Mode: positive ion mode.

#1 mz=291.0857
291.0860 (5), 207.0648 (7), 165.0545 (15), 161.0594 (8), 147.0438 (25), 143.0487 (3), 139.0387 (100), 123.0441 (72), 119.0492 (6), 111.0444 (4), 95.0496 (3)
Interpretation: Level 2: epicatechin | C15H14O6 | [M+H]+ | Oc1cc(O)c2c(c1)OC(c1ccc(O)c(O)c1)C(O)C2 Alternative with the same formula: 3`,4,4`,5,7-Pentahydroxyflavan (Oc1cc(O)c2c(c1)OC(c1ccc(O)c(O)c1)CC2O). (Flavonoids). Collision energy 27.5.
Peaks:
  95.0496 C6H7O+
  111.0444 C6H7O2+
  119.0492 C8H7O+
  123.0441 C7H7O2+
  139.0387 C7H7O3+
  143.0487 C10H7O+
  147.0438 C9H7O2+
  161.0594 C10H9O2+
  165.0545 C9H9O3+
  207.0648 C11H11O4+ loss of C4H4O2
  291.0860 C15H15O6+ (precursor)

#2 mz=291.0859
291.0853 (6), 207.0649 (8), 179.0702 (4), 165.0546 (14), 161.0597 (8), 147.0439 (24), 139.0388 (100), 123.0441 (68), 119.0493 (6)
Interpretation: epicatechin, C15H14O6, [M+H]+, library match (level 2). SMILES Oc1cc(O)c2c(c1)OC(c1ccc(O)c(O)c1)C(O)C2 The spectrum does not separate it from 3`,4,4`,5,7-Pentahydroxyflavan (Oc1cc(O)c2c(c1)OC(c1ccc(O)c(O)c1)CC2O). Belongs to Flavonoids. Collision energy 27.5.
Peaks:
  119.0493 C8H7O+
  123.0441 C7H7O2+
  139.0388 C7H7O3+
  147.0439 C9H7O2+
  161.0597 C10H9O2+
  165.0546 C9H9O3+
  179.0702 C10H11O3+
  207.0649 C11H11O4+ loss of C4H4O2
  291.0853 C15H15O6+ (precursor)

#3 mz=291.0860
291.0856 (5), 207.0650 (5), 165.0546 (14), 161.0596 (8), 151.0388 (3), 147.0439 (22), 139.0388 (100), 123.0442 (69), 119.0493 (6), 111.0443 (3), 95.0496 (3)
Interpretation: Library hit: epicatechin; C15H14O6; [M+H]+; Oc1cc(O)c2c(c1)OC(c1ccc(O)c(O)c1)C(O)C2. Ambiguous: 3`,4,4`,5,7-Pentahydroxyflavan (Oc1cc(O)c2c(c1)OC(c1ccc(O)c(O)c1)CC2O) fits too. Class: Phenylpropanoids and polyketides > Flavonoids. Collision energy 27.5.
Peaks:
  95.0496 C6H7O+
  111.0443 C6H7O2+
  119.0493 C8H7O+
  123.0442 C7H7O2+
  139.0388 C7H7O3+
  147.0439 C9H7O2+
  151.0388 C8H7O3+
  161.0596 C10H9O2+
  165.0546 C9H9O3+
  207.0650 C11H11O4+ loss of C4H4O2
  291.0856 C15H15O6+ (precursor)

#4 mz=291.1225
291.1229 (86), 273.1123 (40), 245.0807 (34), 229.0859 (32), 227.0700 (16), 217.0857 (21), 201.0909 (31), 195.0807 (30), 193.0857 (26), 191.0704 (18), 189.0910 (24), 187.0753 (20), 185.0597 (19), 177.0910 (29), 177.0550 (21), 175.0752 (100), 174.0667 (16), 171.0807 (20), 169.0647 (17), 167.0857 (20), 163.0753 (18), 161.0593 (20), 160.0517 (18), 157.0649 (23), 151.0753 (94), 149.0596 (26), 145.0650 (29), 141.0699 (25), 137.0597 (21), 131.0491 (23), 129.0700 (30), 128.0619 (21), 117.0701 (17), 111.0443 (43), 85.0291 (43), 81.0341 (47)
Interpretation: Ion formula C16H19O5+; adduct and structure open. Estimated probability 0.99. Collision energy 27.5.
Peaks:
  81.0341 C5H5O+
  85.0291 C4H5O2+
  111.0443 C6H7O2+
  117.0701 C9H9+
  128.0619 C10H8+•
  129.0700 C10H9+
  131.0491 C9H7O+
  137.0597 C8H9O2+
  141.0699 C11H9+
  145.0650 C10H9O+
  149.0596 C9H9O2+
  151.0753 C9H11O2+
  157.0649 C11H9O+
  160.0517 C10H8O2+•
  161.0593 C10H9O2+
  163.0753 C10H11O2+
  167.0857 C13H11+
  169.0647 C12H9O+
  171.0807 C12H11O+
  175.0752 C11H11O2+
  177.0550 C10H9O3+
  177.0910 C11H13O2+
  185.0597 C12H9O2+
  187.0753 C12H11O2+
  189.0910 C12H13O2+
  191.0704 C11H11O3+
  193.0857 C11H13O3+ loss of C5H6O2
  195.0807 C14H11O+ loss of C2H8O4
  201.0909 C13H13O2+ loss of C3H6O3
  217.0857 C13H13O3+ loss of C3H6O2
  227.0700 C14H11O3+ loss of C2H8O2
  229.0859 C14H13O3+ loss of C2H6O2
  245.0807 C14H13O4+ loss of C2H6O
  273.1123 C16H17O4+ loss of H2O
  291.1229 C16H19O5+ (precursor)

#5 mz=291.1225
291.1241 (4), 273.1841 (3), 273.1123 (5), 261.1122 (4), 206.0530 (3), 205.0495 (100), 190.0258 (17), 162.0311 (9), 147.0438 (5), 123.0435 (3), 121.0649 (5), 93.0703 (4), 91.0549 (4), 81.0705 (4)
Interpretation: Likely formula C16H18O5 ([M+H]+, ion C16H19O5+). Estimated probability 0.84. Collision energy 27.5.
Peaks:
  81.0705 C6H9+
  93.0703 C7H9+
  121.0649 C8H9O+
  147.0438 C9H7O2+
  190.0258 C10H6O4+•
  205.0495 C11H9O4+ loss of C5H10O
  273.1123 C16H17O4+ loss of H2O
  291.1241 C16H19O5+ (precursor)

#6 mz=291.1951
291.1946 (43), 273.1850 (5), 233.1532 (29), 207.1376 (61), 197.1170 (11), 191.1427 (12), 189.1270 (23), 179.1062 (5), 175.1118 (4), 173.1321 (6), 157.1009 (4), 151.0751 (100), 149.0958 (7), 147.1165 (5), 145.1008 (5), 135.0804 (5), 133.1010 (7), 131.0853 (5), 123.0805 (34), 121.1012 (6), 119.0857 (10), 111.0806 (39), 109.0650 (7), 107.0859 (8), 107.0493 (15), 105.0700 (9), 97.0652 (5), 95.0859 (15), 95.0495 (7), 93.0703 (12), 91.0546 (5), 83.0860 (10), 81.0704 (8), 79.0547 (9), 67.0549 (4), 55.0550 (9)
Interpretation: Ion formula C18H27O3+; adduct and structure open. Estimated probability 0.99. Collision energy 27.5.
Peaks:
  55.0550 C4H7+
  67.0549 C5H7+
  79.0547 C6H7+
  81.0704 C6H9+
  83.0860 C6H11+
  91.0546 C7H7+
  93.0703 C7H9+
  95.0495 C6H7O+
  95.0859 C7H11+
  97.0652 C6H9O+
  105.0700 C8H9+
  107.0493 C7H7O+
  107.0859 C8H11+
  109.0650 C7H9O+
  111.0806 C7H11O+
  119.0857 C9H11+
  121.1012 C9H13+
  123.0805 C8H11O+
  131.0853 C10H11+
  133.1010 C10H13+
  135.0804 C9H11O+
  145.1008 C11H13+
  147.1165 C11H15+
  149.0958 C10H13O+
  151.0751 C9H11O2+
  157.1009 C12H13+
  173.1321 C13H17+
  179.1062 C11H15O2+
  189.1270 C13H17O+
  191.1427 C13H19O+
  197.1170 C11H17O3+ loss of C7H10
  207.1376 C13H19O2+ loss of C5H8O
  233.1532 C15H21O2+ loss of C3H6O
  273.1850 C18H25O2+ loss of H2O
  291.1946 C18H27O3+ (precursor)

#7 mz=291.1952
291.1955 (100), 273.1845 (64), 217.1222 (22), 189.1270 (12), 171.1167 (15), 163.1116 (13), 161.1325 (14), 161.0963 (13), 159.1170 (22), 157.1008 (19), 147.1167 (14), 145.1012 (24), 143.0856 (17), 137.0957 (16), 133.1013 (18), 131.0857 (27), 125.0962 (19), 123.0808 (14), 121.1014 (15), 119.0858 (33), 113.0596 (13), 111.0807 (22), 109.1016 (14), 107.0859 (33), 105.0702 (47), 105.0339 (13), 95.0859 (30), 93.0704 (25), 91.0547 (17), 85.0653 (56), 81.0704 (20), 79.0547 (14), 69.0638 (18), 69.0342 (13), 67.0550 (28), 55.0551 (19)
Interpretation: Ion formula C18H27O3+; adduct and structure open. Estimated probability 1.00. Collision energy 27.5.
Peaks:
  55.0551 C4H7+
  67.0550 C5H7+
  69.0342 C4H5O+
  79.0547 C6H7+
  81.0704 C6H9+
  85.0653 C5H9O+
  91.0547 C7H7+
  93.0704 C7H9+
  95.0859 C7H11+
  105.0339 C7H5O+
  105.0702 C8H9+
  107.0859 C8H11+
  109.1016 C8H13+
  111.0807 C7H11O+
  113.0596 C6H9O2+
  119.0858 C9H11+
  121.1014 C9H13+
  123.0808 C8H11O+
  125.0962 C8H13O+
  131.0857 C10H11+
  133.1013 C10H13+
  137.0957 C9H13O+
  143.0856 C11H11+
  145.1012 C11H13+
  147.1167 C11H15+
  157.1008 C12H13+
  159.1170 C12H15+
  161.0963 C11H13O+
  161.1325 C12H17+
  163.1116 C11H15O+
  171.1167 C13H15+
  189.1270 C13H17O+
  217.1222 C14H17O2+ loss of C4H10O
  273.1845 C18H25O2+ loss of H2O
  291.1955 C18H27O3+ (precursor)

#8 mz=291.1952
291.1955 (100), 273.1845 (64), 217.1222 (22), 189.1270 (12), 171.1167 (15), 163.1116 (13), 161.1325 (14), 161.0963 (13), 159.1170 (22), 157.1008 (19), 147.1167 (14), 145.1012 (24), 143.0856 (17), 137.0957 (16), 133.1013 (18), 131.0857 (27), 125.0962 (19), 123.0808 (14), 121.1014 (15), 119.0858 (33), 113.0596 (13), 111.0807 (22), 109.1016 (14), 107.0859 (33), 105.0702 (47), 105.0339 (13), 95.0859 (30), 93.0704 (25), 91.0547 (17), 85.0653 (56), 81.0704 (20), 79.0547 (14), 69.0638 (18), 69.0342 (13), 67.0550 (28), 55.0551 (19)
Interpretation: Ion formula C18H27O3+; adduct and structure open. Estimated probability 1.00. Collision energy 27.5.
Peaks:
  55.0551 C4H7+
  67.0550 C5H7+
  69.0342 C4H5O+
  79.0547 C6H7+
  81.0704 C6H9+
  85.0653 C5H9O+
  91.0547 C7H7+
  93.0704 C7H9+
  95.0859 C7H11+
  105.0339 C7H5O+
  105.0702 C8H9+
  107.0859 C8H11+
  109.1016 C8H13+
  111.0807 C7H11O+
  113.0596 C6H9O2+
  119.0858 C9H11+
  121.1014 C9H13+
  123.0808 C8H11O+
  125.0962 C8H13O+
  131.0857 C10H11+
  133.1013 C10H13+
  137.0957 C9H13O+
  143.0856 C11H11+
  145.1012 C11H13+
  147.1167 C11H15+
  157.1008 C12H13+
  159.1170 C12H15+
  161.0963 C11H13O+
  161.1325 C12H17+
  163.1116 C11H15O+
  171.1167 C13H15+
  189.1270 C13H17O+
  217.1222 C14H17O2+ loss of C4H10O
  273.1845 C18H25O2+ loss of H2O
  291.1955 C18H27O3+ (precursor)

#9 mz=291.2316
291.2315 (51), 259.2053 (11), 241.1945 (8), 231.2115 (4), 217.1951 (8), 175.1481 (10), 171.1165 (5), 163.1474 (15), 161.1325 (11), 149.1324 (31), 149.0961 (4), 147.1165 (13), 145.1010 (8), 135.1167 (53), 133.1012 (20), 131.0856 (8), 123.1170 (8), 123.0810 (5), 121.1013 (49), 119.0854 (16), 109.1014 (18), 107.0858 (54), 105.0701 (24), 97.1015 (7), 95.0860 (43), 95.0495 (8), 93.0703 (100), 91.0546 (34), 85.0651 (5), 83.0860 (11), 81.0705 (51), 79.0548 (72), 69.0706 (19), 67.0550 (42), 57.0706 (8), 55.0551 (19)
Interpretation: Ion formula C19H31O2+; adduct and structure open. Class: Fatty Acyls. Estimated probability 1.00. Collision energy 27.5.
Peaks:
  55.0551 C4H7+
  57.0706 C4H9+
  67.0550 C5H7+
  69.0706 C5H9+
  79.0548 C6H7+
  81.0705 C6H9+
  83.0860 C6H11+
  85.0651 C5H9O+
  91.0546 C7H7+
  93.0703 C7H9+
  95.0495 C6H7O+
  95.0860 C7H11+
  97.1015 C7H13+
  105.0701 C8H9+
  107.0858 C8H11+
  109.1014 C8H13+
  119.0854 C9H11+
  121.1013 C9H13+
  123.0810 C8H11O+
  123.1170 C9H15+
  131.0856 C10H11+
  133.1012 C10H13+
  135.1167 C10H15+
  145.1010 C11H13+
  147.1165 C11H15+
  149.0961 C10H13O+
  149.1324 C11H17+
  161.1325 C12H17+
  163.1474 C12H19+
  175.1481 C13H19+
  217.1951 C16H25+ loss of C3H6O2
  231.2115 C17H27+ loss of C2H4O2
  241.1945 C18H25+ loss of CH6O2
  259.2053 C18H27O+ loss of CH4O
  291.2315 C19H31O2+ (precursor)

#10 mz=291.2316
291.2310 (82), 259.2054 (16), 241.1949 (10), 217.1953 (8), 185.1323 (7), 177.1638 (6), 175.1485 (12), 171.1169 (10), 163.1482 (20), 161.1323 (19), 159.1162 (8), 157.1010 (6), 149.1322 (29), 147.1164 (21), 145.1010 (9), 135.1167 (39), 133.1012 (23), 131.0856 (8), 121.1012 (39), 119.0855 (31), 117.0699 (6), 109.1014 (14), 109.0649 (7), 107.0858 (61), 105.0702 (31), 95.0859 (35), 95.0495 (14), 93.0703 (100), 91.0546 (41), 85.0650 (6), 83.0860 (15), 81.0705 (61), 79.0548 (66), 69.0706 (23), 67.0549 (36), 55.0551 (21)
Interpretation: Ion formula C19H31O2+; adduct and structure open. Class: Fatty Acyls. Estimated probability 1.00. Collision energy 27.5.
Peaks:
  55.0551 C4H7+
  67.0549 C5H7+
  69.0706 C5H9+
  79.0548 C6H7+
  81.0705 C6H9+
  83.0860 C6H11+
  85.0650 C5H9O+
  91.0546 C7H7+
  93.0703 C7H9+
  95.0495 C6H7O+
  95.0859 C7H11+
  105.0702 C8H9+
  107.0858 C8H11+
  109.0649 C7H9O+
  109.1014 C8H13+
  117.0699 C9H9+
  119.0855 C9H11+
  121.1012 C9H13+
  131.0856 C10H11+
  133.1012 C10H13+
  135.1167 C10H15+
  145.1010 C11H13+
  147.1164 C11H15+
  149.1322 C11H17+
  157.1010 C12H13+
  159.1162 C12H15+
  161.1323 C12H17+
  163.1482 C12H19+
  175.1485 C13H19+
  177.1638 C13H21+
  217.1953 C16H25+ loss of C3H6O2
  241.1949 C18H25+ loss of CH6O2
  259.2054 C18H27O+ loss of CH4O
  291.2310 C19H31O2+ (precursor)

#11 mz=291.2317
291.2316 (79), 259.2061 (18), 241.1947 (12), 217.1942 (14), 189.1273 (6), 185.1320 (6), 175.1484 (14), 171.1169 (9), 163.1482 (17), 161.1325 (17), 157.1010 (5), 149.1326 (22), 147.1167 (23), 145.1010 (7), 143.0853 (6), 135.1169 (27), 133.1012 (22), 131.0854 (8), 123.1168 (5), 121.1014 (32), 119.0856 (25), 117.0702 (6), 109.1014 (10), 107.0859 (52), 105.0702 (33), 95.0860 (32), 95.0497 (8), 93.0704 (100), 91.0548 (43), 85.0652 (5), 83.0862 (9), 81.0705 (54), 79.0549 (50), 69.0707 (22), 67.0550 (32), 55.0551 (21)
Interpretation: Ion formula C19H31O2+; adduct and structure open. Class: Fatty Acyls. Estimated probability 1.00. Collision energy 27.5.
Peaks:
  55.0551 C4H7+
  67.0550 C5H7+
  69.0707 C5H9+
  79.0549 C6H7+
  81.0705 C6H9+
  83.0862 C6H11+
  85.0652 C5H9O+
  91.0548 C7H7+
  93.0704 C7H9+
  95.0497 C6H7O+
  95.0860 C7H11+
  105.0702 C8H9+
  107.0859 C8H11+
  109.1014 C8H13+
  117.0702 C9H9+
  119.0856 C9H11+
  121.1014 C9H13+
  123.1168 C9H15+
  131.0854 C10H11+
  133.1012 C10H13+
  135.1169 C10H15+
  143.0853 C11H11+
  145.1010 C11H13+
  147.1167 C11H15+
  149.1326 C11H17+
  157.1010 C12H13+
  161.1325 C12H17+
  163.1482 C12H19+
  175.1484 C13H19+
  189.1273 C13H17O+
  241.1947 C18H25+ loss of CH6O2
  259.2061 C18H27O+ loss of CH4O
  291.2316 C19H31O2+ (precursor)

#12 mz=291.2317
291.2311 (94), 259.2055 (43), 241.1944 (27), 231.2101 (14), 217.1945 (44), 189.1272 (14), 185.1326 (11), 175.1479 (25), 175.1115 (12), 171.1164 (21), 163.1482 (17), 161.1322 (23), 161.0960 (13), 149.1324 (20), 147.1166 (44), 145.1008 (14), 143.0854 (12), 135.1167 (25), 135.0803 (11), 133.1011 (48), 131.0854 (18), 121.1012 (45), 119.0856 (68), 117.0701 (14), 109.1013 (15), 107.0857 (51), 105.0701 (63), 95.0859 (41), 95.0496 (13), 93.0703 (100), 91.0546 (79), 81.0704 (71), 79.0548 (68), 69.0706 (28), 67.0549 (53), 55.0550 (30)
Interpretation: Ion formula C19H31O2+; adduct and structure open. Class: Fatty Acyls. Estimated probability 1.00. Collision energy 27.5.
Peaks:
  55.0550 C4H7+
  67.0549 C5H7+
  69.0706 C5H9+
  79.0548 C6H7+
  81.0704 C6H9+
  91.0546 C7H7+
  93.0703 C7H9+
  95.0496 C6H7O+
  95.0859 C7H11+
  105.0701 C8H9+
  107.0857 C8H11+
  109.1013 C8H13+
  117.0701 C9H9+
  119.0856 C9H11+
  121.1012 C9H13+
  131.0854 C10H11+
  133.1011 C10H13+
  135.0803 C9H11O+
  135.1167 C10H15+
  143.0854 C11H11+
  145.1008 C11H13+
  147.1166 C11H15+
  149.1324 C11H17+
  161.0960 C11H13O+
  161.1322 C12H17+
  163.1482 C12H19+
  175.1115 C12H15O+
  175.1479 C13H19+
  189.1272 C13H17O+
  217.1945 C16H25+ loss of C3H6O2
  231.2101 C17H27+ loss of C2H4O2
  241.1944 C18H25+ loss of CH6O2
  259.2055 C18H27O+ loss of CH4O
  291.2311 C19H31O2+ (precursor)

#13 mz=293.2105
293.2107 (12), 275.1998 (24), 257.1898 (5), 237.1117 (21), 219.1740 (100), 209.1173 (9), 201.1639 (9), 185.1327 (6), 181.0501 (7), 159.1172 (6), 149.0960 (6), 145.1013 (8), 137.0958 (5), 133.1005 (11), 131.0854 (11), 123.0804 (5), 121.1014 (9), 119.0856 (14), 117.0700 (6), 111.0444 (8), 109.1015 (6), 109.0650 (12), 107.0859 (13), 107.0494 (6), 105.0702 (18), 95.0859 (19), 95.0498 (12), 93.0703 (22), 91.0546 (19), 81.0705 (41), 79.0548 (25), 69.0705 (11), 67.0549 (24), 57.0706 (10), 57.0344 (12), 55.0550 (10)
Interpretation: Ion formula C18H29O3+; adduct and structure open. Estimated probability 1.00. Collision energy 27.5.
Peaks:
  55.0550 C4H7+
  57.0344 C3H5O+
  57.0706 C4H9+
  67.0549 C5H7+
  69.0705 C5H9+
  79.0548 C6H7+
  81.0705 C6H9+
  91.0546 C7H7+
  93.0703 C7H9+
  95.0498 C6H7O+
  95.0859 C7H11+
  105.0702 C8H9+
  107.0494 C7H7O+
  107.0859 C8H11+
  109.0650 C7H9O+
  109.1015 C8H13+
  111.0444 C6H7O2+
  117.0700 C9H9+
  119.0856 C9H11+
  121.1014 C9H13+
  123.0804 C8H11O+
  131.0854 C10H11+
  133.1005 C10H13+
  137.0958 C9H13O+
  145.1013 C11H13+
  149.0960 C10H13O+
  159.1172 C12H15+
  201.1639 C15H21+ loss of C3H8O3
  209.1173 C12H17O3+ loss of C6H12
  219.1740 C15H23O+ loss of C3H6O2
  257.1898 C18H25O+ loss of 2 H2O
  275.1998 C18H27O2+ loss of H2O
  293.2107 C18H29O3+ (precursor)

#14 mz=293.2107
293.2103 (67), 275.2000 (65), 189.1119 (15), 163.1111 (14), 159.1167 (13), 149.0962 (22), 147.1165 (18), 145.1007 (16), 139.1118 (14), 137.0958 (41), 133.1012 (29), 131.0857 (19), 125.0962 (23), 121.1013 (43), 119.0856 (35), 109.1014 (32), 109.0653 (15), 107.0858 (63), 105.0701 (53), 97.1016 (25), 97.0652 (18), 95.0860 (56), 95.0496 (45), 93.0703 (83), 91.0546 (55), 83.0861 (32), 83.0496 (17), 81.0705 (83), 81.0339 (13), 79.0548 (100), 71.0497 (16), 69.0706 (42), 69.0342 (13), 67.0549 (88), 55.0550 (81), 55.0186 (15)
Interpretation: Ion formula C18H29O3+; adduct and structure open. Class: Fatty Acyls. Estimated probability 1.00. Collision energy 27.5.
Peaks:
  55.0186 C3H3O+
  55.0550 C4H7+
  67.0549 C5H7+
  69.0342 C4H5O+
  69.0706 C5H9+
  71.0497 C4H7O+
  79.0548 C6H7+
  81.0339 C5H5O+
  81.0705 C6H9+
  83.0496 C5H7O+
  83.0861 C6H11+
  91.0546 C7H7+
  93.0703 C7H9+
  95.0496 C6H7O+
  95.0860 C7H11+
  97.0652 C6H9O+
  97.1016 C7H13+
  105.0701 C8H9+
  107.0858 C8H11+
  109.0653 C7H9O+
  109.1014 C8H13+
  119.0856 C9H11+
  121.1013 C9H13+
  125.0962 C8H13O+
  131.0857 C10H11+
  133.1012 C10H13+
  137.0958 C9H13O+
  139.1118 C9H15O+
  145.1007 C11H13+
  147.1165 C11H15+
  149.0962 C10H13O+
  159.1167 C12H15+
  163.1111 C11H15O+
  275.2000 C18H27O2+ loss of H2O
  293.2103 C18H29O3+ (precursor)

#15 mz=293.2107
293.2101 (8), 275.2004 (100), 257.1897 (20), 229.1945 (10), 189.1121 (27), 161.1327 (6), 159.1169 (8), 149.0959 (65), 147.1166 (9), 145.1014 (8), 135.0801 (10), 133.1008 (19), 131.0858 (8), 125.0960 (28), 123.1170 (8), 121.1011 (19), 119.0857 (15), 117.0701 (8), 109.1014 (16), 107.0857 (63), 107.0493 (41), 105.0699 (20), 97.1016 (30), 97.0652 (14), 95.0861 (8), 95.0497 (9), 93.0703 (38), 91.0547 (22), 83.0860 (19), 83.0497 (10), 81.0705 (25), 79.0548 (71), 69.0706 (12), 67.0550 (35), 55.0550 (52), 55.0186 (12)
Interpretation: Ion formula C18H29O3+; adduct and structure open. Class: Fatty Acyls. Estimated probability 1.00. Collision energy 27.5.
Peaks:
  55.0186 C3H3O+
  55.0550 C4H7+
  67.0550 C5H7+
  69.0706 C5H9+
  79.0548 C6H7+
  81.0705 C6H9+
  83.0497 C5H7O+
  83.0860 C6H11+
  91.0547 C7H7+
  93.0703 C7H9+
  95.0497 C6H7O+
  95.0861 C7H11+
  97.0652 C6H9O+
  97.1016 C7H13+
  105.0699 C8H9+
  107.0493 C7H7O+
  107.0857 C8H11+
  109.1014 C8H13+
  117.0701 C9H9+
  119.0857 C9H11+
  121.1011 C9H13+
  123.1170 C9H15+
  125.0960 C8H13O+
  131.0858 C10H11+
  133.1008 C10H13+
  135.0801 C9H11O+
  145.1014 C11H13+
  147.1166 C11H15+
  149.0959 C10H13O+
  159.1169 C12H15+
  161.1327 C12H17+
  229.1945 C17H25+ loss of CH2O2 + H2O
  257.1897 C18H25O+ loss of 2 H2O
  275.2004 C18H27O2+ loss of H2O
  293.2101 C18H29O3+ (precursor)

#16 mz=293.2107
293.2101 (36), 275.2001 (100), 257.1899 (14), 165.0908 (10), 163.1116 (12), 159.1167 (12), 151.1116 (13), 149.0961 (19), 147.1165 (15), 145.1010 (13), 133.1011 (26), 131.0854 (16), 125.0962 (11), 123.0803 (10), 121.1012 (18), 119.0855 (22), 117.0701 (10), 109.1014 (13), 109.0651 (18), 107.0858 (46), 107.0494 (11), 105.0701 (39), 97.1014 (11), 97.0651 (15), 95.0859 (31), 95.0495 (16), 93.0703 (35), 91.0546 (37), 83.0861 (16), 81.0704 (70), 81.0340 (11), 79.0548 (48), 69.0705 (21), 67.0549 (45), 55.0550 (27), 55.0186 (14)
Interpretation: Ion formula C18H29O3+; adduct and structure open. Class: Fatty Acyls. Estimated probability 1.00. Collision energy 27.5.
Peaks:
  55.0186 C3H3O+
  55.0550 C4H7+
  67.0549 C5H7+
  69.0705 C5H9+
  79.0548 C6H7+
  81.0340 C5H5O+
  81.0704 C6H9+
  83.0861 C6H11+
  91.0546 C7H7+
  93.0703 C7H9+
  95.0495 C6H7O+
  95.0859 C7H11+
  97.0651 C6H9O+
  97.1014 C7H13+
  105.0701 C8H9+
  107.0494 C7H7O+
  107.0858 C8H11+
  109.0651 C7H9O+
  109.1014 C8H13+
  117.0701 C9H9+
  119.0855 C9H11+
  121.1012 C9H13+
  123.0803 C8H11O+
  125.0962 C8H13O+
  131.0854 C10H11+
  133.1011 C10H13+
  145.1010 C11H13+
  147.1165 C11H15+
  149.0961 C10H13O+
  151.1116 C10H15O+
  159.1167 C12H15+
  163.1116 C11H15O+
  165.0908 C10H13O2+
  257.1899 C18H25O+ loss of 2 H2O
  275.2001 C18H27O2+ loss of H2O
  293.2101 C18H29O3+ (precursor)

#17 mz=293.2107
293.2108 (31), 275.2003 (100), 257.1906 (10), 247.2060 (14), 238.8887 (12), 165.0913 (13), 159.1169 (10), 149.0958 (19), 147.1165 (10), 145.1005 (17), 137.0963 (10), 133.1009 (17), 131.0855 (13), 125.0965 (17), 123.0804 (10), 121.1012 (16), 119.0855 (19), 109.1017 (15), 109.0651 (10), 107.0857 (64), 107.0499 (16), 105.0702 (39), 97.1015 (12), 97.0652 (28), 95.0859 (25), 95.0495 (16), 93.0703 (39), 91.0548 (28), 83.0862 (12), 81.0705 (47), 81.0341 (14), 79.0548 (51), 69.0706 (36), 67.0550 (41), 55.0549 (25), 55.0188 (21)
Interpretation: Ion formula C18H29O3+; adduct and structure open. Class: Fatty Acyls. Estimated probability 1.00. Collision energy 27.5.
Peaks:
  55.0188 C3H3O+
  55.0549 C4H7+
  67.0550 C5H7+
  69.0706 C5H9+
  79.0548 C6H7+
  81.0341 C5H5O+
  81.0705 C6H9+
  83.0862 C6H11+
  91.0548 C7H7+
  93.0703 C7H9+
  95.0495 C6H7O+
  95.0859 C7H11+
  97.0652 C6H9O+
  97.1015 C7H13+
  105.0702 C8H9+
  107.0499 C7H7O+
  107.0857 C8H11+
  109.0651 C7H9O+
  109.1017 C8H13+
  119.0855 C9H11+
  121.1012 C9H13+
  123.0804 C8H11O+
  125.0965 C8H13O+
  131.0855 C10H11+
  133.1009 C10H13+
  137.0963 C9H13O+
  145.1005 C11H13+
  147.1165 C11H15+
  149.0958 C10H13O+
  159.1169 C12H15+
  165.0913 C10H13O2+
  247.2060 C17H27O+ loss of CH2O2
  257.1906 C18H25O+ loss of 2 H2O
  275.2003 C18H27O2+ loss of H2O
  293.2108 C18H29O3+ (precursor)

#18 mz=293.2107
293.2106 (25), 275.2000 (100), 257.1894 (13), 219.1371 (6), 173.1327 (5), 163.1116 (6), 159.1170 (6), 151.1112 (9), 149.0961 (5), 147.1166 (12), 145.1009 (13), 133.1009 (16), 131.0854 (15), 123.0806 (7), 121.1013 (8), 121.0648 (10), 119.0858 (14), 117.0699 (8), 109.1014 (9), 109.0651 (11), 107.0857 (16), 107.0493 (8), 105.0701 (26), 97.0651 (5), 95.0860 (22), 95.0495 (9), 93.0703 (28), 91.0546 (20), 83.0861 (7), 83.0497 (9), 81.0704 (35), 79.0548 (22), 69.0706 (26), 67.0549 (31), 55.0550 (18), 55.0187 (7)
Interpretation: Likely formula C18H28O3 ([M+H]+, ion C18H29O3+). Class: Fatty Acyls. Estimated probability 0.82. Collision energy 27.5.
Peaks:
  55.0187 C3H3O+
  55.0550 C4H7+
  67.0549 C5H7+
  69.0706 C5H9+
  79.0548 C6H7+
  81.0704 C6H9+
  83.0497 C5H7O+
  83.0861 C6H11+
  91.0546 C7H7+
  93.0703 C7H9+
  95.0495 C6H7O+
  95.0860 C7H11+
  97.0651 C6H9O+
  105.0701 C8H9+
  107.0493 C7H7O+
  107.0857 C8H11+
  109.0651 C7H9O+
  109.1014 C8H13+
  117.0699 C9H9+
  119.0858 C9H11+
  121.0648 C8H9O+
  121.1013 C9H13+
  123.0806 C8H11O+
  131.0854 C10H11+
  133.1009 C10H13+
  145.1009 C11H13+
  147.1166 C11H15+
  149.0961 C10H13O+
  151.1112 C10H15O+
  159.1170 C12H15+
  163.1116 C11H15O+
  173.1327 C13H17+
  257.1894 C18H25O+ loss of 2 H2O
  275.2000 C18H27O2+ loss of H2O
  293.2106 C18H29O3+ (precursor)

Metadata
Organism listed for the study: Clematis chinensis
Instrument: Q Exactive
Title: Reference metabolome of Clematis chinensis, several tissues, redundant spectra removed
